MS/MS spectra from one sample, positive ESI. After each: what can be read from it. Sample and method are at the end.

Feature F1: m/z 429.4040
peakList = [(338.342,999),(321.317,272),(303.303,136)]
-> Composition C25H53N2O3+; not identified further. Confidence 0.97. RT 2073 s.
Peak formulas, by exact mass: 321.317: C22H41O+; 338.342: C22H44NO+ (C3H9NO2 lost)

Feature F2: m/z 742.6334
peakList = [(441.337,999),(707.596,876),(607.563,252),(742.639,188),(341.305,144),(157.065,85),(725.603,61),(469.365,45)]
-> DG 18:0_26:6, C47H80O5, [M+NH4]+; diacylglycerol by its class-specific fragments. RT 2124 s.
Peak formulas, by exact mass: 157.065: C11H9O+; 341.305: C21H41O3+; 441.337: C29H45O3+; 469.365: C31H49O3+; 607.563: C39H75O4+; 707.596: C47H79O4+ (H2O + NH3 lost); 725.603: C47H81O5+ (NH3 lost); 742.639: C47H84NO5+ (precursor)

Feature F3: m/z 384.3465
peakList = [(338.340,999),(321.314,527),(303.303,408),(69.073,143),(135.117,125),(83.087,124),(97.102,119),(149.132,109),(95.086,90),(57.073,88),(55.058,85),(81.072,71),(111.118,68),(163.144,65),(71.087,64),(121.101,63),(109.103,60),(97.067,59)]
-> Likely formula C23H45NO3 ([M+H]+, ion C23H46NO3+). Confidence 0.95. RT 2072 s.
Peak formulas, by exact mass: 83.087: C6H11+; 95.086: C7H11+; 97.102: C7H13+; 111.118: C8H15+; 121.101: C9H13+; 135.117: C10H15+; 149.132: C11H17+; 303.303: C22H39+ (CH7NO3 lost); 321.314: C22H41O+ (CH5NO2 lost); 338.340: C22H44NO+ (CH2O2 lost)

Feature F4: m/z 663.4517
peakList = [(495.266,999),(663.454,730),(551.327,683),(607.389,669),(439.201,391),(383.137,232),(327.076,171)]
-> Level 2: Tris(2,4-di-tert-butylphenyl)phosphate | C42H63O4P | [M+H]+ | CC(C)(C)c1ccc(OP(=O)(Oc2ccc(C(C)(C)C)cc2C(C)(C)C)Oc2ccc(C(C)(C)C)cc2C(C)(C)C)c(C(C)(C)C)c1. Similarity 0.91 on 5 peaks. RT 2225 s.
Peak formulas, by exact mass: 439.201: C26H32O4P+; 495.266: C30H40O4P+; 551.327: C34H48O4P+; 607.389: C38H56O4P+ (C4H8 lost); 663.454: C42H64O4P+ (precursor)

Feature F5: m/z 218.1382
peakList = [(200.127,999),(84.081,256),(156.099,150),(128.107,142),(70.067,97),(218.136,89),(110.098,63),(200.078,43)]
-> Composition C10H20NO4+; not identified further. Confidence 1.00. RT 2198 s.
Peak formulas, by exact mass: 84.081: C5H10N+; 110.098: C7H12N+; 128.107: C7H14NO+ (C3H6O3 lost); 200.127: C10H18NO3+ (H2O lost); 218.136: C10H20NO4+ (precursor)

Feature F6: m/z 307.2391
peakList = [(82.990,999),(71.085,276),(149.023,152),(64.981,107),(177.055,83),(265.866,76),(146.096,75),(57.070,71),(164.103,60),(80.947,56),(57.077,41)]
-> Likely formula C16H35O3P ([M+H]+, ion C16H36O3P+). Confidence 0.96. RT 2023 s.
Possible structures for C16H35O3P [M+H]+ (probability): bis(2-ethylhexyl) hydrogen phosphite, CCCCC(CC)COP(O)OCC(CC)CCCC (0.15); CCCCCCCCO[PH](=O)OCCCCCCCC (0.06); something else (0.79)
Peak formulas, by exact mass: 57.070: C4H9+; 71.085: C5H11+; 82.990: H4O3P+

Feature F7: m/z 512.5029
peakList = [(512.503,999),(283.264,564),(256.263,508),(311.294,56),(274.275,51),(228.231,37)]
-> Composition C32H66NO3+; not identified further. Confidence 0.99. RT 2065 s.
Peak formulas, by exact mass: 228.231: C14H30NO+; 256.263: C16H34NO+; 274.275: C16H36NO2+; 283.264: C18H35O2+; 311.294: C20H39O2+; 512.503: C32H66NO3+ (precursor)

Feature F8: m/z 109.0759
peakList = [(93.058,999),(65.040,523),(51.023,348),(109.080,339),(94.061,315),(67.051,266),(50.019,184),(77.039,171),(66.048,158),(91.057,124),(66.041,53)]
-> Likely formula C6H8N2 ([M+H]+, ion C6H9N2+). Likely class: Benzene and substituted derivatives. Confidence 1.00. RT 2082 s.
Possible structures for C6H8N2 [M+H]+ (probability): Phenylhydrazine, NNc1ccccc1 (0.49); 1,3-Benzenediamine, Nc1cccc(N)c1 (0.07); p-Phenylenediamine, Nc1ccc(N)cc1 (0.05); something else (0.39)
Peak formulas, by exact mass: 51.023: C4H3+ (C2H6N2 lost); 65.040: C5H5+ (CH4N2 lost); 93.058: C6H7N+•

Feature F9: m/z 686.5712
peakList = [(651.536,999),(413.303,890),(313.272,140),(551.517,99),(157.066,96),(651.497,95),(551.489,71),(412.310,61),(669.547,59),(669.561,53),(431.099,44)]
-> Fragments are those of a diacylglycerol. Mass fits DG 16:0_24:6, C43H72O5, as [M+NH4]+. RT 2042 s.
Peak formulas, by exact mass: 313.272: C19H37O3+; 413.303: C27H41O3+; 551.517: C39H67O+; 651.536: C43H71O4+ (H2O + NH3 lost); 669.547: C43H73O5+ (NH3 lost)

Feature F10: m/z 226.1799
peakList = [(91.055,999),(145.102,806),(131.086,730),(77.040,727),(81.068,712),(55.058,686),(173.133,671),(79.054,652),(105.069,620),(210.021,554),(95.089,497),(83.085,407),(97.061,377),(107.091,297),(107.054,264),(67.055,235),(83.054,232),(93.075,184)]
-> Composition C13H24NO2+; not identified further. Confidence 0.94. RT 2053 s.
Peak formulas, by exact mass: 67.055: C5H7+; 77.040: C6H5+; 79.054: C6H7+; 83.085: C6H11+; 91.055: C7H7+; 105.069: C8H9+; 131.086: C10H11+ (C3H13NO2 lost); 145.102: C11H13+ (C2H11NO2 lost); 173.133: C13H17+ (2 H2O + NH3 lost)

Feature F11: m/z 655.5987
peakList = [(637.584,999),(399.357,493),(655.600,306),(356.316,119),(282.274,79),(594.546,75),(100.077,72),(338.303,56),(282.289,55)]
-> Likely formula C39H78N2O5 ([M+H]+, ion C39H79N2O5+). Likely class: Fatty Acyls. Confidence 0.98. RT 2256 s.
Possible structures for C39H78N2O5 [M+H]+ (probability): CCCCCCCCCCCCCCCC(=O)N(CCO)CC(O)CN(CCO)C(=O)CCCCCCCCCCCCCCC (0.47); CCCCCCCCCCCCCCCC(=O)N(CCO)C(C(C)O)N(CCO)C(=O)CCCCCCCCCCCCCCC (0.13); something else (0.40)
Peak formulas, by exact mass: 100.077: C5H10NO+; 338.303: C21H40NO2+; 356.316: C21H42NO3+; 399.357: C23H47N2O3+; 594.546: C37H72NO4+ (C2H7NO lost); 637.584: C39H77N2O4+ (H2O lost); 655.600: C39H79N2O5+ (precursor)

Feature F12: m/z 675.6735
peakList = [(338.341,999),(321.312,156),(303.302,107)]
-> Composition C44H87N2O2+; not identified further. Confidence 0.98. RT 2187 s.
Peak formulas, by exact mass: 303.302: C17H39N2O2+; 338.341: C22H44NO+

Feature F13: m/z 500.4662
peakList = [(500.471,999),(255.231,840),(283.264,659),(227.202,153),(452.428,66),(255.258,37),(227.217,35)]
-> Composition C30H62NO4+; not identified further. Confidence 0.99. RT 2037 s.
Peak formulas, by exact mass: 227.202: C14H27O2+; 255.231: C16H31O2+; 283.264: C18H35O2+; 500.471: C30H62NO4+ (precursor)

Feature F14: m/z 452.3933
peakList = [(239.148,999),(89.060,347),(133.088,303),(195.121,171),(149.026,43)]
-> Composition C24H54NO6+; not identified further. Likely class: Organooxygen compounds. Confidence 0.99. RT 2039 s.
Peak formulas, by exact mass: 239.148: C10H23O6+

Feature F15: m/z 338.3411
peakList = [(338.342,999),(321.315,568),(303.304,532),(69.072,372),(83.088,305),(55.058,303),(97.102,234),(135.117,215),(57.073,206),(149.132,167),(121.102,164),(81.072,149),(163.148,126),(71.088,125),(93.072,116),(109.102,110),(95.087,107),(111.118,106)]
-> Likely formula C22H43NO ([M+H]+, ion C22H44NO+). Likely class: Fatty Acyls. Confidence 0.96. RT 2185 s.
Peak formulas, by exact mass: 95.087: C7H11+; 97.102: C7H13+; 109.102: C8H13+; 111.118: C8H15+; 121.102: C9H13+; 135.117: C10H15+; 149.132: C11H17+; 163.148: C12H19+; 303.304: C22H39+ (H2O + NH3 lost); 321.315: C22H41O+ (NH3 lost); 338.342: C22H44NO+ (precursor)

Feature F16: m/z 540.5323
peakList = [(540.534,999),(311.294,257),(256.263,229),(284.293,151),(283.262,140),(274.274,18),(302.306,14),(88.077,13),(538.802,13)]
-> Composition C34H70NO3+; not identified further. Confidence 0.99. RT 2099 s.
Peak formulas, by exact mass: 88.077: C4H10NO+; 256.263: C16H34NO+; 274.274: C16H36NO2+; 283.262: C18H35O2+; 284.293: C18H38NO+; 302.306: C18H40NO2+; 311.294: C20H39O2+; 540.534: C34H70NO3+ (precursor)

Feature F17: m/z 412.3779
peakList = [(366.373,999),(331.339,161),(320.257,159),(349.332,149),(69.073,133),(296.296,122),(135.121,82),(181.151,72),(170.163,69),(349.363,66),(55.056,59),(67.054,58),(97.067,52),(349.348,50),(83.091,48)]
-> Composition C25H50NO3+; not identified further. Confidence 0.99. RT 2134 s.
Peak formulas, by exact mass: 67.054: C5H7+; 296.296: C19H38NO+; 331.339: C24H43+ (CH7NO3 lost); 349.348: C24H45O+ (CH5NO2 lost); 366.373: C24H48NO+ (CH2O2 lost)

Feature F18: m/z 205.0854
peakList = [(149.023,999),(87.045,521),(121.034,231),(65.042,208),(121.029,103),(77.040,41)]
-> Composition C12H13O3+; not identified further. Confidence 1.00. RT 2084 s.
Peak formulas, by exact mass: 87.045: C4H7O2+; 121.029: C7H5O2+ (C5H8O lost); 149.023: C8H5O3+ (C4H8 lost)

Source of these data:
Source given for the study: vinegar
Acquired on: Agilent 5977B,  TripleTOF5600
Run details: material: commercial vinegar
Project: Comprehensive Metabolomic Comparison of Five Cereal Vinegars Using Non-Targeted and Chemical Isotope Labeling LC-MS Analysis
